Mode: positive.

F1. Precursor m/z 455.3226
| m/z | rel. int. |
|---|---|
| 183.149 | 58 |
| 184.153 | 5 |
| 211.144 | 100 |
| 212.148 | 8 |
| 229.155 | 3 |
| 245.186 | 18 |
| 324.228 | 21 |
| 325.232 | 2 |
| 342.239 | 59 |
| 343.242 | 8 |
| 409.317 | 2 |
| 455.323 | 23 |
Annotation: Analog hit: diprotin A | CCC(C)C(N)C(=O)N1CCCC1C(=O)NC(C(=O)O)C(C)CC | [M+H]+ | delta +113.0841 | +C6H11NO. That gives C23H42N4O5 ([M+H]+). The scaffold is a hypothesis. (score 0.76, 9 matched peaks). Observed at 3.6 min.
Peaks:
- 183.149 C10H19N2O+
- 211.144 C11H19N2O2+
- 229.155 C11H21N2O3+
- 245.186 C12H25N2O3+
- 324.228 C17H30N3O3+
- 342.239 C17H32N3O4+
- 455.323 C23H43N4O5+ (precursor)

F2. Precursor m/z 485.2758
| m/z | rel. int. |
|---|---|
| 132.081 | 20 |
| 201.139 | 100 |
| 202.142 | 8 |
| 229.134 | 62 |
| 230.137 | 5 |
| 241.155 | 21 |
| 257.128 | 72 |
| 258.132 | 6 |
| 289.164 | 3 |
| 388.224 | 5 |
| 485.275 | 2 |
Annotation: Likely formula C26H36N4O5 ([M+H]+, ion C26H37N4O5+). Class: Carboxylic acids and derivatives. Observed at 3.7 min.
Peaks:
- 132.081 C9H10N+
- 201.139 C13H17N2+
- 229.134 C14H17N2O+
- 241.155 C12H21N2O3+
- 257.128 C15H17N2O2+
- 388.224 C21H30N3O4+
- 485.275 C26H37N4O5+ (precursor)

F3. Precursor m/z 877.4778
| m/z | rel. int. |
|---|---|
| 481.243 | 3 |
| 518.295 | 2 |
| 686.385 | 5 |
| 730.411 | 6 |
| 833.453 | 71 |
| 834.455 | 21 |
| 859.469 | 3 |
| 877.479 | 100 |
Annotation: Likely formula C43H66N8O10 ([M+Na]+, ion C43H66N8NaO10+). Observed at 3.7 min.
Peaks:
- 686.385 C32H53N7NaO8+
- 859.469 C43H64N8NaO9+
- 877.479 C43H66N8NaO10+ (precursor)

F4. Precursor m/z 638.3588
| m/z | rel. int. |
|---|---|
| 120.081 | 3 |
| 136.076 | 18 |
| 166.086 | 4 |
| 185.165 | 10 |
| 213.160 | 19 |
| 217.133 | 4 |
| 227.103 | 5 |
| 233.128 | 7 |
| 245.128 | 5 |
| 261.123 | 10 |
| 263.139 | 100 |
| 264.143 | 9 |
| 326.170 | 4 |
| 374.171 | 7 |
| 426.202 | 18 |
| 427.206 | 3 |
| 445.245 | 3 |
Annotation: Likely formula C34H47N5O7 ([M+H]+, ion C34H48N5O7+). Observed at 3.8 min.
Peaks:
- 136.076 C8H10NO+
- 185.165 C10H21N2O+
- 213.160 C11H21N2O2+
- 227.103 C10H15N2O4+
- 233.128 C13H17N2O2+
- 245.128 C14H17N2O2+
- 261.123 C14H17N2O3+
- 263.139 C14H19N2O3+
- 374.171 C19H24N3O5+
- 426.202 C23H28N3O5+

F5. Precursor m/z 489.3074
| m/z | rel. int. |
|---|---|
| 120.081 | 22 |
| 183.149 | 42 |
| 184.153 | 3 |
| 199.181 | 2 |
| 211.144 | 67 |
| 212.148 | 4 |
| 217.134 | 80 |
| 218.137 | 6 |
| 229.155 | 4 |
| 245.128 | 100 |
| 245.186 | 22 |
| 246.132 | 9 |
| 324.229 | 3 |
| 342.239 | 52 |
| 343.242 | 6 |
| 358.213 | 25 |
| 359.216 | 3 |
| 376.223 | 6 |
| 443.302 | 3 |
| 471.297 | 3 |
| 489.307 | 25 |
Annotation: Likely formula C26H40N4O5 ([M+H]+, ion C26H41N4O5+). Observed at 3.8 min.
Peaks:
- 183.149 C10H19N2O+
- 211.144 C11H19N2O2+
- 217.134 C13H17N2O+
- 245.128 C14H17N2O2+
- 245.186 C12H25N2O3+
- 342.239 C17H32N3O4+
- 358.213 C20H28N3O3+
- 376.223 C20H30N3O4+
- 489.307 C26H41N4O5+ (precursor)

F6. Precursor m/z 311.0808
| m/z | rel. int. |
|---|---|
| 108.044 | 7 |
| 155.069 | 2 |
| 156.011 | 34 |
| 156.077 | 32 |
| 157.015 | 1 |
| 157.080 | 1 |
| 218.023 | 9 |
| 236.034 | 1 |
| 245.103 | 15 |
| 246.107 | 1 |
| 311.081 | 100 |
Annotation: C12H14N4O4S, seen as [M+H]+. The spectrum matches Sulfadimethoxine, COc1cc(NS(=O)(=O)c2ccc(N)cc2)nc(OC)n1 (MSI level 2). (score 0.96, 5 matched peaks). Observed at 3.8 min.
Peaks:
- 108.044 C6H6NO+
- 156.011 C6H6NO2S+ from *S(=O)(=O)c1ccc(N)cc1
- 156.077 C6H10N3O2+ from *Nc1cc(OC)nc(OC)n1
- 218.023 C6H8N3O4S+ from *S(=O)(=O)Nc1cc(OC)nc(OC)n1
- 245.103 C12H13N4O2+
- 311.081 C12H15N4O4S+ (precursor)

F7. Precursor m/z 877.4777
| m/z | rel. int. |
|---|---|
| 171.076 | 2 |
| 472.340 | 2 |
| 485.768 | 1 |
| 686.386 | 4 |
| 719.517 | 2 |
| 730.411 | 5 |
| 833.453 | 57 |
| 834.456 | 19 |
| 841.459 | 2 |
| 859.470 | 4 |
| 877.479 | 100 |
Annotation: Likely formula C43H66N8O10 ([M+Na]+, ion C43H66N8NaO10+). Observed at 3.8 min.
Peaks:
- 730.411 C34H57N7NaO9+
- 859.470 C43H64N8NaO9+
- 877.479 C43H66N8NaO10+ (precursor)

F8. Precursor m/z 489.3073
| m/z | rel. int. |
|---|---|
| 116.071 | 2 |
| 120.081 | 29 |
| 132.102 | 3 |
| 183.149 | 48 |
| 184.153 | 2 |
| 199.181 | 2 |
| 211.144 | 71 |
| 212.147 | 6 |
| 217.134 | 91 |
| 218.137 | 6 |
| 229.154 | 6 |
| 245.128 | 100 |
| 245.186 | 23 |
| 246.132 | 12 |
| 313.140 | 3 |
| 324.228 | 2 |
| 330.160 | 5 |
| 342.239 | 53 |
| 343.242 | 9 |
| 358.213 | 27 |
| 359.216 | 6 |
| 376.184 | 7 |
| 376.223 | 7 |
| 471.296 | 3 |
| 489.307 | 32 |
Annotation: Likely formula C26H40N4O5 ([M+H]+, ion C26H41N4O5+). Observed at 3.9 min.
Peaks:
- 183.149 C10H19N2O+
- 211.144 C11H19N2O2+
- 217.134 C13H17N2O+
- 229.154 C11H21N2O3+
- 245.128 C14H17N2O2+
- 245.186 C12H25N2O3+
- 342.239 C17H32N3O4+
- 358.213 C20H28N3O3+
- 376.223 C20H30N3O4+
- 489.307 C26H41N4O5+ (precursor)

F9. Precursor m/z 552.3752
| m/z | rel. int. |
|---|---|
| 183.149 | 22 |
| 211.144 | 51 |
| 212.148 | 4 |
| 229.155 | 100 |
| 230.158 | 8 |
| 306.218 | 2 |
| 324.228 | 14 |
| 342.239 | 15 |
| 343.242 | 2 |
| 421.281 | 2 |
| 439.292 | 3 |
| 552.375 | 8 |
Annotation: Likely formula C28H49N5O6 ([M+H]+, ion C28H50N5O6+). Observed at 3.9 min.
Ranked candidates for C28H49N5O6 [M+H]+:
- CC(C)CC(N)C(=O)N1CCCC1C(=O)NC(CC(C)C)C(=O)N1CCCC1C(=O)NC(CC(C)C)C(=O)O: 0.33
- CCC(C)C(N)C(=O)N1CCCC1C(=O)NC(C(=O)N1CCCC1C(=O)NC(C(=O)O)C(C)CC)C(C)CC (in silico): 0.10
- none of these: 0.57
Peaks:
- 183.149 C10H19N2O+
- 211.144 C11H19N2O2+
- 229.155 C11H21N2O3+
- 324.228 C17H30N3O3+
- 342.239 C17H32N3O4+
- 552.375 C28H50N5O6+ (precursor)

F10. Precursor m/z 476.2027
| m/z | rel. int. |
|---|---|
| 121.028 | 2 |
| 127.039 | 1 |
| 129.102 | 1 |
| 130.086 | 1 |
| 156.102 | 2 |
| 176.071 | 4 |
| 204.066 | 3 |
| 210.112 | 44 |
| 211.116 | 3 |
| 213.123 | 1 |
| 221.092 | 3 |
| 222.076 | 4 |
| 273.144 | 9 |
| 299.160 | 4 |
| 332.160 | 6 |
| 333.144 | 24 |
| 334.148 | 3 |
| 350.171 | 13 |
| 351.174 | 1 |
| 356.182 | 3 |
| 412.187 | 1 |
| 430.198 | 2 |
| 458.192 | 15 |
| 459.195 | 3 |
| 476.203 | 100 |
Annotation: Likely formula C23H29N3O8 ([M+H]+, ion C23H30N3O8+). Observed at 4.6 min.
Ranked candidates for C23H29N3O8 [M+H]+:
- CC1OC(c2ccccc2O)=NC1C(=O)NC(CCCCNC(=O)C=CCCC(=O)O)C(=O)O (in silico): 0.17
- none of these: 0.83
Peaks:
- 121.028 C7H5O2+
- 156.102 C8H14NO2+
- 176.071 C10H10NO2+
- 204.066 C11H10NO3+
- 210.112 C11H16NO3+
- 221.092 C11H13N2O3+
- 222.076 C11H12NO4+
- 273.144 C12H21N2O5+
- 299.160 C14H23N2O5+
- 332.160 C17H22N3O4+
- 333.144 C17H21N2O5+
- 350.171 C17H24N3O5+
- 356.182 C16H26N3O6+
- 430.198 C22H28N3O6+
- 458.192 C23H28N3O7+
- 476.203 C23H30N3O8+ (precursor)

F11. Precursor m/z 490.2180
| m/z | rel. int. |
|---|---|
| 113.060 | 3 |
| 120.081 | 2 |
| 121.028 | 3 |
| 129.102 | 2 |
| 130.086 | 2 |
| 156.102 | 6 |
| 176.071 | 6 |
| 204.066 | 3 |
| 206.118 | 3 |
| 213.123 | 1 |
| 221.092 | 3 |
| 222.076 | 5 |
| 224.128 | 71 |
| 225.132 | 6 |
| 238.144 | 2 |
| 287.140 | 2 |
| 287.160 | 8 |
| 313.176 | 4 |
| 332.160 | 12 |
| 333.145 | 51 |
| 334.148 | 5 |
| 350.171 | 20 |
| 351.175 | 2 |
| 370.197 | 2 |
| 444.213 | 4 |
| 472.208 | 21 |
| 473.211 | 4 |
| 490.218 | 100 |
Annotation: Likely formula C24H31N3O8 ([M+H]+, ion C24H32N3O8+). Observed at 4.7 min.
Peaks:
- 113.060 C6H9O2+
- 121.028 C7H5O2+
- 156.102 C8H14NO2+
- 176.071 C10H10NO2+
- 206.118 C12H16NO2+
- 221.092 C11H13N2O3+
- 222.076 C11H12NO4+
- 224.128 C12H18NO3+
- 287.160 C13H23N2O5+
- 313.176 C15H25N2O5+
- 332.160 C17H22N3O4+
- 333.145 C17H21N2O5+
- 350.171 C17H24N3O5+
- 444.213 C23H30N3O6+
- 472.208 C24H30N3O7+
- 490.218 C24H32N3O8+ (precursor)

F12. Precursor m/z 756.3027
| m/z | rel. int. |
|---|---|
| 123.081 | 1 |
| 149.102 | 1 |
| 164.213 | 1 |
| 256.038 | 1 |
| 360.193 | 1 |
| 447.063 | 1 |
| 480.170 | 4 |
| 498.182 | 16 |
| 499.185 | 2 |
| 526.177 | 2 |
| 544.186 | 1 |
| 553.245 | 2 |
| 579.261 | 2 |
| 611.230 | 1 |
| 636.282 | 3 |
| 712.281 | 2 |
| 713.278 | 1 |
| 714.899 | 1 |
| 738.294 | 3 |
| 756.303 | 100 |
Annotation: Ion C37H44F2N5O10+; neutral C37H43F2N5O10, RDBE 18; structure open. Observed at 4.9 min.
Peaks:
- 123.081 C8H11O+
- 256.038 C6H8F2N3O6+
- 526.177 C27H26F2N3O6+
- 712.281 C35H40F2N5O9+
- 738.294 C37H42F2N5O9+
- 756.303 C37H44F2N5O10+ (precursor)

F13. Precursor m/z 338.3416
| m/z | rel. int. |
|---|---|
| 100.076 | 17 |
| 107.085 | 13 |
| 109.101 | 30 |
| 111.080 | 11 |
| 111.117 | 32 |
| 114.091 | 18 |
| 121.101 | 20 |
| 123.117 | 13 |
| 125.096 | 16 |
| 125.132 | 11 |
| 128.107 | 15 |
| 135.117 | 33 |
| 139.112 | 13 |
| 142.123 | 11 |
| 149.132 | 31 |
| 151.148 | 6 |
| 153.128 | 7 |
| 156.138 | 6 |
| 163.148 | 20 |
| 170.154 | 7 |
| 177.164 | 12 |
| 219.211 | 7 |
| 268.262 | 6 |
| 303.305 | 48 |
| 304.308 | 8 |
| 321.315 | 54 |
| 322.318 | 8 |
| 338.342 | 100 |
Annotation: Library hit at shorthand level: FA 22:1 amide | C22H43NO | [M+H]+. Observed at 9.0 min.
Peaks:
- 109.101 C8H13+
- 111.117 C8H15+
- 114.091 C6H12NO+
- 121.101 C9H13+
- 123.117 C9H15+
- 125.132 C9H17+
- 128.107 C7H14NO+
- 135.117 C10H15+
- 139.112 C9H15O+
- 142.123 C8H16NO+
- 149.132 C11H17+
- 151.148 C11H19+
- 153.128 C10H17O+
- 156.138 C9H18NO+
- 163.148 C12H19+
- 170.154 C10H20NO+
- 177.164 C13H21+
- 303.305 C22H39+
- 321.315 C22H41O+
- 338.342 C22H44NO+ (precursor)

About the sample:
Species: Mycobacterium sp. BK086
Mass spectrometer: Q Exactive
Study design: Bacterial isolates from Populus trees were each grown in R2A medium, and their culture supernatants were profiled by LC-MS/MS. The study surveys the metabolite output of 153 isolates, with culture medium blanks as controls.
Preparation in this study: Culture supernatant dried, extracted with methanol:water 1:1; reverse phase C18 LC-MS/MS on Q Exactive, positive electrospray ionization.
Material: culture supernatant
Strain: Mycobacterium sp. BK086
Method: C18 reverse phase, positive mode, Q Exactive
Extract: methanol-water (1:1)
Medium: R2A
Project: Populus trees 153 microbial isolates
